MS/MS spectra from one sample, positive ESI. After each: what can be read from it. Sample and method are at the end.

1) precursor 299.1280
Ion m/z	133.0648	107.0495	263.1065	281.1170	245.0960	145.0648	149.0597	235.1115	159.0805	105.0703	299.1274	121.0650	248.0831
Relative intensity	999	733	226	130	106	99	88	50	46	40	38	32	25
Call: Neutral formula C18H18O4 ([M+H]+); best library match Enterolactone, SMILES O=C1OCC(Cc2cccc(O)c2)C1Cc1cccc(O)c1. Belongs to Lignans, neolignans and related compounds > Furanoid lignans. RT = 6.2 min.
Assigned peaks: 299.1274 = precursor | 281.1170 = C18H17O3+ | 263.1065 = C18H15O2+ | 245.0960 = C18H13O+ | 235.1115 = C17H15O+ | 159.0805 = C11H11O+ | 149.0597 = C9H9O2+ | 145.0648 = C10H9O+ | 133.0648 = C9H9O+ | 121.0650 = C8H9O+ | 107.0495 = C7H7O+ | 105.0703 = C8H9+

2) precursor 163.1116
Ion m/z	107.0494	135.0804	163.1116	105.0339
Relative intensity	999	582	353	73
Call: Ion formula C11H15O+; adduct and structure open. (p = 1.00). RT = 6.2 min.
Ranked candidates for C11H16O2 [M+H-H2O]+: 1-(4-ethoxyphenyl)propan-1-ol, CCOc1ccc(C(O)CC)cc1: 18% | something else: 82%
Assigned peaks: 163.1116 = precursor | 135.0804 = C9H11O+ | 107.0494 = C7H7O+ | 105.0339 = C7H5O+

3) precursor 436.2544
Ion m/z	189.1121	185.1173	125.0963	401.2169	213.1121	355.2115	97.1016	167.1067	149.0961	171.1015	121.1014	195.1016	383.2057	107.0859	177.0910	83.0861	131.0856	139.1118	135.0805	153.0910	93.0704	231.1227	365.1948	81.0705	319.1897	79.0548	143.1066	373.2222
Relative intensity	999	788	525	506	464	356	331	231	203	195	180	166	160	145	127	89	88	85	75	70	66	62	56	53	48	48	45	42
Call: C20H38NO9+; most likely C20H34O9 as [M+NH4]+. No structure assigned. (p = 0.96). RT = 6.3 min.
Assigned peaks: 401.2169 = C20H33O8+ | 383.2057 = C20H31O7+ | 373.2222 = C19H33O7+ | 365.1948 = C20H29O6+ | 355.2115 = C19H31O6+ | 319.1897 = C19H27O4+ | 231.1227 = C11H19O5+ | 213.1121 = C11H17O4+ | 195.1016 = C11H15O3+ | 189.1121 = C9H17O4+ | 185.1173 = C10H17O3+ | 177.0910 = C11H13O2+ | 171.1015 = C9H15O3+ | 167.1067 = C10H15O2+ | 153.0910 = C9H13O2+ | 149.0961 = C10H13O+ | 143.1066 = C8H15O2+ | 139.1118 = C9H15O+ | 135.0805 = C9H11O+ | 131.0856 = C10H11+ | 125.0963 = C8H13O+ | 121.1014 = C9H13+ | 107.0859 = C8H11+ | 97.1016 = C7H13+ | 93.0704 = C7H9+ | 83.0861 = C6H11+ | 81.0705 = C6H9+ | 79.0548 = C6H7+

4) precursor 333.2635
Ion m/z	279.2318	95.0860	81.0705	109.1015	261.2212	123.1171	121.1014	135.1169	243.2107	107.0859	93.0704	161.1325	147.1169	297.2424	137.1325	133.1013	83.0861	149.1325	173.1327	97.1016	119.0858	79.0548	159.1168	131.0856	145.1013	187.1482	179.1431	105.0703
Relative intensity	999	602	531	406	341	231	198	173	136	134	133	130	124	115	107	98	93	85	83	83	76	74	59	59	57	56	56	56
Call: C18H37O5+; most likely C18H36O5 as [M+H]+. No structure assigned. Class: Fatty Acyls. (p = 1.00). RT = 6.4 min.
Assigned peaks: 297.2424 = C18H33O3+ | 279.2318 = C18H31O2+ | 261.2212 = C18H29O+ | 243.2107 = C18H27+ | 179.1431 = C12H19O+ | 173.1327 = C13H17+ | 161.1325 = C12H17+ | 159.1168 = C12H15+ | 149.1325 = C11H17+ | 147.1169 = C11H15+ | 145.1013 = C11H13+ | 137.1325 = C10H17+ | 135.1169 = C10H15+ | 133.1013 = C10H13+ | 131.0856 = C10H11+ | 123.1171 = C9H15+ | 121.1014 = C9H13+ | 119.0858 = C9H11+ | 109.1015 = C8H13+ | 107.0859 = C8H11+ | 105.0703 = C8H9+ | 97.1016 = C7H13+ | 95.0860 = C7H11+ | 93.0704 = C7H9+ | 83.0861 = C6H11+ | 81.0705 = C6H9+ | 79.0548 = C6H7+

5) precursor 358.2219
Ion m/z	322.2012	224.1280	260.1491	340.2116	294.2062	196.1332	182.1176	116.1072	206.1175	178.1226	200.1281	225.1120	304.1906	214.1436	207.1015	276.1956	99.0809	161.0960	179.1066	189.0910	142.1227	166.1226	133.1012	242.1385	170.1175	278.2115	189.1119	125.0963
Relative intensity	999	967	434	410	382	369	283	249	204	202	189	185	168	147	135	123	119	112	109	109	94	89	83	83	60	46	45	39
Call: C18H32NO6+; most likely C18H31NO6 as [M+H]+. No structure assigned. (p = 0.89). RT = 6.4 min.
Assigned peaks: 340.2116 = C18H30NO5+ | 322.2012 = C18H28NO4+ | 304.1906 = C18H26NO3+ | 294.2062 = C17H28NO3+ | 278.2115 = C17H28NO2+ | 276.1956 = C17H26NO2+ | 260.1491 = C12H22NO5+ | 242.1385 = C12H20NO4+ | 225.1120 = C12H17O4+ | 224.1280 = C12H18NO3+ | 214.1436 = C11H20NO3+ | 200.1281 = C10H18NO3+ | 196.1332 = C11H18NO2+ | 189.1119 = C9H17O4+ | 189.0910 = C12H13O2+ | 182.1176 = C10H16NO2+ | 179.1066 = C11H15O2+ | 178.1226 = C11H16NO+ | 170.1175 = C9H16NO2+ | 166.1226 = C10H16NO+ | 161.0960 = C11H13O+ | 142.1227 = C8H16NO+ | 133.1012 = C10H13+ | 116.1072 = C6H14NO+ | 99.0809 = C6H11O+

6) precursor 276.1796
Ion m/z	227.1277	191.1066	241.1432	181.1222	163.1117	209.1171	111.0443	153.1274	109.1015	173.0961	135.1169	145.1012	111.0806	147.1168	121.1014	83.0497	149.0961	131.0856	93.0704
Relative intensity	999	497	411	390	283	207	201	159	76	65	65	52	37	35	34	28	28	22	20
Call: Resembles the [M+NH4]+ spectrum of 4-Oxododecanedioic acid (O=C(O)CCCCCCCC(=O)CCC(=O)O, m/z 262.1649); the precursor differs by +CH2. That gives C13H22O5 ([M+NH4]+). The link is tentative. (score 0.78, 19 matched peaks). RT = 6.3 min.
Assigned peaks: 241.1432 = C13H21O4+ | 227.1277 = C12H19O4+ | 209.1171 = C12H17O3+ | 191.1066 = C12H15O2+ | 181.1222 = C11H17O2+ | 173.0961 = C12H13O+ | 163.1117 = C11H15O+ | 153.1274 = C10H17O+ | 149.0961 = C10H13O+ | 147.1168 = C11H15+ | 145.1012 = C11H13+ | 135.1169 = C10H15+ | 131.0856 = C10H11+ | 121.1014 = C9H13+ | 111.0806 = C7H11O+ | 111.0443 = C6H7O2+ | 109.1015 = C8H13+ | 93.0704 = C7H9+ | 83.0497 = C5H7O+

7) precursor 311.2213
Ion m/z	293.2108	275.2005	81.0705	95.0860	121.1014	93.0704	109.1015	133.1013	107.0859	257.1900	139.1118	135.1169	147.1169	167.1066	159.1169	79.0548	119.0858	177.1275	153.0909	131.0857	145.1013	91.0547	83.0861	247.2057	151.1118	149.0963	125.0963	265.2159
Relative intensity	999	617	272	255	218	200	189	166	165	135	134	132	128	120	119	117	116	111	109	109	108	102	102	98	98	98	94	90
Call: Ion formula C18H31O4+; adduct and structure open. (p = 1.00). RT = 6.3 min.
Assigned peaks: 293.2108 = C18H29O3+ | 275.2005 = C18H27O2+ | 265.2159 = C17H29O2+ | 257.1900 = C18H25O+ | 247.2057 = C17H27O+ | 177.1275 = C12H17O+ | 167.1066 = C10H15O2+ | 159.1169 = C12H15+ | 153.0909 = C9H13O2+ | 151.1118 = C10H15O+ | 149.0963 = C10H13O+ | 147.1169 = C11H15+ | 145.1013 = C11H13+ | 139.1118 = C9H15O+ | 135.1169 = C10H15+ | 133.1013 = C10H13+ | 131.0857 = C10H11+ | 125.0963 = C8H13O+ | 121.1014 = C9H13+ | 119.0858 = C9H11+ | 109.1015 = C8H13+ | 107.0859 = C8H11+ | 95.0860 = C7H11+ | 93.0704 = C7H9+ | 91.0547 = C7H7+ | 83.0861 = C6H11+ | 81.0705 = C6H9+ | 79.0548 = C6H7+

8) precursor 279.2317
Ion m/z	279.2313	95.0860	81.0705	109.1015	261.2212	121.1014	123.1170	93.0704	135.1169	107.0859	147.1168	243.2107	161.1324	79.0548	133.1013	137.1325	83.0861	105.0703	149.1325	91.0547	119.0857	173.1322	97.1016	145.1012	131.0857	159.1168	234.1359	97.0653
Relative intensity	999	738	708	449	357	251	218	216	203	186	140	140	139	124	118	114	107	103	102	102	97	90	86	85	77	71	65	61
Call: Ion formula C18H31O2+; adduct and structure open. Class: Fatty Acyls. (p = 1.00). RT = 6.3 min.
Assigned peaks: 279.2313 = precursor | 261.2212 = C18H29O+ | 243.2107 = C18H27+ | 161.1324 = C12H17+ | 149.1325 = C11H17+ | 147.1168 = C11H15+ | 145.1012 = C11H13+ | 137.1325 = C10H17+ | 135.1169 = C10H15+ | 133.1013 = C10H13+ | 131.0857 = C10H11+ | 123.1170 = C9H15+ | 121.1014 = C9H13+ | 119.0857 = C9H11+ | 109.1015 = C8H13+ | 107.0859 = C8H11+ | 105.0703 = C8H9+ | 97.1016 = C7H13+ | 97.0653 = C6H9O+ | 95.0860 = C7H11+ | 93.0704 = C7H9+ | 91.0547 = C7H7+ | 83.0861 = C6H11+ | 81.0705 = C6H9+ | 79.0548 = C6H7+

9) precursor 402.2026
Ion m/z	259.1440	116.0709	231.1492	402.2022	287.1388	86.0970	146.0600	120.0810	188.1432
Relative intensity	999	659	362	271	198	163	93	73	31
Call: C21H28N3O5+; most likely C21H27N3O5 as [M+H]+. No structure assigned. Class: Carboxylic acids and derivatives. (p = 0.91). RT = 6.3 min.
Assigned peaks: 402.2022 = precursor | 287.1388 = C16H19N2O3+ | 259.1440 = C15H19N2O2+ | 231.1492 = C14H19N2O+ | 146.0600 = C9H8NO+ | 120.0810 = C8H10N+ | 116.0709 = C5H10NO2+ | 86.0970 = C5H12N+

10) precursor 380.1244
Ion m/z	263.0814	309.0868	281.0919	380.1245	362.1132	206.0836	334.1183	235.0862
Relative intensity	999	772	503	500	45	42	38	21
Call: C20H18N3O5+; most likely C20H17N3O5 as [M+H]+. No structure assigned. (p = 0.99). RT = 6.4 min.
Ranked candidates for C20H17N3O5 [M+H]+: CC(NC(=O)c1cc2c([nH]c3ccccc32)c(-c2ccc(CO)o2)n1)C(=O)O (in silico): 20% | something else: 80%
Assigned peaks: 380.1245 = precursor | 362.1132 = C20H16N3O4+ | 309.0868 = C17H13N2O4+ | 281.0919 = C16H13N2O3+ | 263.0814 = C16H11N2O2+

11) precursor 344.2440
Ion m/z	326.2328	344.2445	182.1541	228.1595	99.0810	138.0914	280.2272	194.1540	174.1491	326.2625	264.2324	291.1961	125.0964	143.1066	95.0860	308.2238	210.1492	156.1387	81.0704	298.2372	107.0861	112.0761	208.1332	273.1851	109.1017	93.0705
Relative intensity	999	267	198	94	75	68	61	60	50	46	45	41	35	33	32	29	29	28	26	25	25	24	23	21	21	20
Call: C18H34NO5+; most likely C18H33NO5 as [M+H]+. No structure assigned. (p = 0.92). RT = 6.4 min.
Assigned peaks: 344.2445 = precursor | 326.2328 = C18H32NO4+ | 291.1961 = C18H27O3+ | 280.2272 = C17H30NO2+ | 264.2324 = C17H30NO+ | 228.1595 = C12H22NO3+ | 194.1540 = C12H20NO+ | 182.1541 = C11H20NO+ | 174.1491 = C9H20NO2+ | 138.0914 = C8H12NO+ | 99.0810 = C6H11O+

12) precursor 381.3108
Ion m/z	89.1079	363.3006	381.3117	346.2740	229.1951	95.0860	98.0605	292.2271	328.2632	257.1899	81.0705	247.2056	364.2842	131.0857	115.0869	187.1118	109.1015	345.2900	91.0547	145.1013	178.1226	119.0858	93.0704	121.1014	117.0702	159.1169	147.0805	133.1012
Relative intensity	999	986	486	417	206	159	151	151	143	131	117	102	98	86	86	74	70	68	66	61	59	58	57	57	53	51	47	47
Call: Ion formula C22H41N2O3+; adduct and structure open. (p = 0.95). RT = 6.0 min.
Ranked candidates for C22H40N2O3 [M+H]+: CCCCCC(O)C=CC1CCC(=O)C1CCCCC(=O)NCCCCN (in silico): 17% | something else: 83%
Assigned peaks: 381.3117 = precursor | 364.2842 = C22H38NO3+ | 363.3006 = C22H39N2O2+ | 346.2740 = C22H36NO2+ | 345.2900 = C22H37N2O+ | 328.2632 = C22H34NO+ | 292.2271 = C18H30NO2+ | 247.2056 = C17H27O+ | 187.1118 = C13H15O+ | 178.1226 = C11H16NO+ | 159.1169 = C12H15+ | 147.0805 = C10H11O+ | 145.1013 = C11H13+ | 133.1012 = C10H13+ | 131.0857 = C10H11+ | 121.1014 = C9H13+ | 119.0858 = C9H11+ | 117.0702 = C9H9+ | 115.0869 = C5H11N2O+ | 109.1015 = C8H13+ | 98.0605 = C5H8NO+ | 95.0860 = C7H11+ | 93.0704 = C7H9+ | 91.0547 = C7H7+ | 89.1079 = C4H13N2+ | 81.0705 = C6H9+

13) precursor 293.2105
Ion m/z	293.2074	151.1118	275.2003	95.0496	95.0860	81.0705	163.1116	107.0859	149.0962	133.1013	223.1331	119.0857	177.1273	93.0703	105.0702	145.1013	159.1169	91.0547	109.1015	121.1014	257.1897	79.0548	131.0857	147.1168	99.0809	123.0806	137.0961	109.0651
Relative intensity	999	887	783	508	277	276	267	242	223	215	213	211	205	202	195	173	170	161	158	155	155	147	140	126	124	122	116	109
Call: Not annotated. RT = 6.2 min

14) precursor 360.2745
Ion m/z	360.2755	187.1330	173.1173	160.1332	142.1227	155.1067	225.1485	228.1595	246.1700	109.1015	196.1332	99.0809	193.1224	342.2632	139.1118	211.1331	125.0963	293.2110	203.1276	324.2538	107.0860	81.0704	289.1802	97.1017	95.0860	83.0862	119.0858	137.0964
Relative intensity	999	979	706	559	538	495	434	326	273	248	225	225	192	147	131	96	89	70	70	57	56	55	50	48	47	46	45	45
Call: C19H38NO5+; most likely C19H37NO5 as [M+H]+. No structure assigned. Class: Fatty Acyls. (p = 0.88). RT = 6.3 min.
Assigned peaks: 360.2755 = precursor | 342.2632 = C19H36NO4+ | 324.2538 = C19H34NO3+ | 293.2110 = C18H29O3+ | 246.1700 = C12H24NO4+ | 228.1595 = C12H22NO3+ | 203.1276 = C10H19O4+ | 196.1332 = C11H18NO2+ | 193.1224 = C12H17O2+ | 187.1330 = C10H19O3+ | 173.1173 = C9H17O3+ | 160.1332 = C8H18NO2+ | 155.1067 = C9H15O2+ | 142.1227 = C8H16NO+ | 139.1118 = C9H15O+ | 137.0964 = C9H13O+ | 125.0963 = C8H13O+ | 119.0858 = C9H11+ | 109.1015 = C8H13+ | 107.0860 = C8H11+ | 99.0809 = C6H11O+ | 97.1017 = C7H13+ | 95.0860 = C7H11+ | 83.0862 = C6H11+ | 81.0704 = C6H9+

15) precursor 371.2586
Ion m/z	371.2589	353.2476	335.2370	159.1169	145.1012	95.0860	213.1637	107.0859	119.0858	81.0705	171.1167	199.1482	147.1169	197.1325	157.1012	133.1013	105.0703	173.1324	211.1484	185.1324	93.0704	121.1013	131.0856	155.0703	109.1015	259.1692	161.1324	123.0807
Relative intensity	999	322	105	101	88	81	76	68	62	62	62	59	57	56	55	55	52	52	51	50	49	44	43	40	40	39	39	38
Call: Ion formula C24H35O3+; adduct and structure open. Class: Steroids and steroid derivatives. (p = 1.00). RT = 6.2 min.
Assigned peaks: 371.2589 = precursor | 353.2476 = C24H33O2+ | 335.2370 = C24H31O+ | 259.1692 = C17H23O2+ | 213.1637 = C16H21+ | 211.1484 = C16H19+ | 199.1482 = C15H19+ | 197.1325 = C15H17+ | 185.1324 = C14H17+ | 173.1324 = C13H17+ | 171.1167 = C13H15+ | 161.1324 = C12H17+ | 159.1169 = C12H15+ | 157.1012 = C12H13+ | 155.0703 = C8H11O3+ | 147.1169 = C11H15+ | 145.1012 = C11H13+ | 133.1013 = C10H13+ | 131.0856 = C10H11+ | 123.0807 = C8H11O+ | 121.1013 = C9H13+ | 119.0858 = C9H11+ | 109.1015 = C8H13+ | 107.0859 = C8H11+ | 105.0703 = C8H9+ | 95.0860 = C7H11+ | 93.0704 = C7H9+ | 81.0705 = C6H9+

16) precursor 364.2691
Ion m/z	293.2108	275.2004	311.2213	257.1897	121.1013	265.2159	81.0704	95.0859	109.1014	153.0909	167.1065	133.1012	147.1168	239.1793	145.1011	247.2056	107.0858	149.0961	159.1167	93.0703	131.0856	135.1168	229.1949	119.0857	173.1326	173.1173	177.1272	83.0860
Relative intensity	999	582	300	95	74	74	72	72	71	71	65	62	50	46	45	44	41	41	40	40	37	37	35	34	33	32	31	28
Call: C18H38NO6+; most likely C18H34O6 as [M+NH4]+. No structure assigned. Class: Fatty Acyls. (p = 0.98). RT = 6.3 min.
Ranked candidates for C18H34O6 [M+NH4]+: Phloionic acid, O=C(O)CCCCCCCC(O)C(O)CCCCCCCC(=O)O: 46% | something else: 54%
Assigned peaks: 311.2213 = C18H31O4+ | 293.2108 = C18H29O3+ | 275.2004 = C18H27O2+ | 265.2159 = C17H29O2+ | 247.2056 = C17H27O+ | 167.1065 = C10H15O2+ | 153.0909 = C9H13O2+ | 149.0961 = C10H13O+ | 147.1168 = C11H15+ | 145.1011 = C11H13+ | 133.1012 = C10H13+ | 121.1013 = C9H13+ | 109.1014 = C8H13+ | 107.0858 = C8H11+ | 95.0859 = C7H11+ | 81.0704 = C6H9+

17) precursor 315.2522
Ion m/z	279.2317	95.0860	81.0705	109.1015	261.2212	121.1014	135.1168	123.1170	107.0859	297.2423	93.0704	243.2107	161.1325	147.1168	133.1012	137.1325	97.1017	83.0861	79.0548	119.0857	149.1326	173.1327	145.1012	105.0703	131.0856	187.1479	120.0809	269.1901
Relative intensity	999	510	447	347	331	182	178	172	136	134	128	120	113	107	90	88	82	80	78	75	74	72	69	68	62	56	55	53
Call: C18H35O4+; most likely C18H34O4 as [M+H]+. No structure assigned. (p = 0.82). RT = 6.4 min.
Ranked candidates for C18H34O4 [M+H]+: 18-hydroxy-(9,10)-epoxy-octadecanoate, O=C(O)CCCCCCCC1OC1CCCCCCCCO: 10% | something else: 90%
Assigned peaks: 297.2423 = C18H33O3+ | 279.2317 = C18H31O2+ | 261.2212 = C18H29O+ | 243.2107 = C18H27+ | 173.1327 = C13H17+ | 161.1325 = C12H17+ | 149.1326 = C11H17+ | 147.1168 = C11H15+ | 145.1012 = C11H13+ | 137.1325 = C10H17+ | 135.1168 = C10H15+ | 133.1012 = C10H13+ | 131.0856 = C10H11+ | 123.1170 = C9H15+ | 121.1014 = C9H13+ | 119.0857 = C9H11+ | 109.1015 = C8H13+ | 107.0859 = C8H11+ | 105.0703 = C8H9+ | 97.1017 = C7H13+ | 95.0860 = C7H11+ | 93.0704 = C7H9+ | 83.0861 = C6H11+ | 81.0705 = C6H9+ | 79.0548 = C6H7+

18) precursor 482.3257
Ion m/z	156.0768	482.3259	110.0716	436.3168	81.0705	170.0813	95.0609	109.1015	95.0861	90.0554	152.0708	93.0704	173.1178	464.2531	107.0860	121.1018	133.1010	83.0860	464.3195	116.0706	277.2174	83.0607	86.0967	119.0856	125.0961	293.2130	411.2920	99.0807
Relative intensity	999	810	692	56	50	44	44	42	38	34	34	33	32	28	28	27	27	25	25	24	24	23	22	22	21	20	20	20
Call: No annotation. RT = 6.2 min

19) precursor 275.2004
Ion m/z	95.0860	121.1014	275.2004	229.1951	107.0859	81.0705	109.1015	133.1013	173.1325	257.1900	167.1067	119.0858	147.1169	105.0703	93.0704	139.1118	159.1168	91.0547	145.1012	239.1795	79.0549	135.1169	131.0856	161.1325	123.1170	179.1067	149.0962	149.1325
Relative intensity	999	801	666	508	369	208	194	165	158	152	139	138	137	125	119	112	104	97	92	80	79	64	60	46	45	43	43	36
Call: Ion formula C18H27O2+; adduct and structure open. Possibly formed in the source. (p = 1.00). RT = 6.1 min.
Assigned peaks: 275.2004 = precursor | 257.1900 = C18H25O+ | 239.1795 = C18H23+ | 229.1951 = C17H25+ | 179.1067 = C11H15O2+ | 173.1325 = C13H17+ | 167.1067 = C10H15O2+ | 161.1325 = C12H17+ | 159.1168 = C12H15+ | 149.0962 = C10H13O+ | 147.1169 = C11H15+ | 145.1012 = C11H13+ | 139.1118 = C9H15O+ | 135.1169 = C10H15+ | 133.1013 = C10H13+ | 131.0856 = C10H11+ | 123.1170 = C9H15+ | 121.1014 = C9H13+ | 119.0858 = C9H11+ | 109.1015 = C8H13+ | 107.0859 = C8H11+ | 105.0703 = C8H9+ | 95.0860 = C7H11+ | 93.0704 = C7H9+ | 91.0547 = C7H7+ | 81.0705 = C6H9+ | 79.0549 = C6H7+

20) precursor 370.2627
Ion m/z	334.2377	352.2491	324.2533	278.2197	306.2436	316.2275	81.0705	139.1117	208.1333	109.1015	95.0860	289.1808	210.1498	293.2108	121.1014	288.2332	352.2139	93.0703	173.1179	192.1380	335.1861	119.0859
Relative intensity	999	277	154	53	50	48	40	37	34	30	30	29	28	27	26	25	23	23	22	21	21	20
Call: No confident match or formula. RT = 6.4 min

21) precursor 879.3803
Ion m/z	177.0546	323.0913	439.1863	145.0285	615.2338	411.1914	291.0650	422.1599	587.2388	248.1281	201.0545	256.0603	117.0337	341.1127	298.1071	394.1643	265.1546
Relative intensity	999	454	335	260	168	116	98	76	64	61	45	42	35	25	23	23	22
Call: Not annotated. RT = 6.0 min

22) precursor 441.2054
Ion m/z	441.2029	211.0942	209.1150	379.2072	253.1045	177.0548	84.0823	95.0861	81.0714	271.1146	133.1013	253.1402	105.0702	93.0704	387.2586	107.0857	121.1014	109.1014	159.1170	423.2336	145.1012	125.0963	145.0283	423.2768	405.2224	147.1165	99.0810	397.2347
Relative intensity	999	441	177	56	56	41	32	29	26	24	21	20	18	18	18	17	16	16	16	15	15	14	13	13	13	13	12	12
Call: Unknown. RT = 6.3 min

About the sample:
Sample origin: Mus musculus
Acquired on: Q Exactive
Study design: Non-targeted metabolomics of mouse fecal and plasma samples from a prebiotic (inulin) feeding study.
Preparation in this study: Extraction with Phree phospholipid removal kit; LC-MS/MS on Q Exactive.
Sample: treatment: inulin prebiotic; extract: Phree phospholipid removal kit; material: feces
Title: Plasma and Fecal Samples
Keywords: metabolomics, plasma
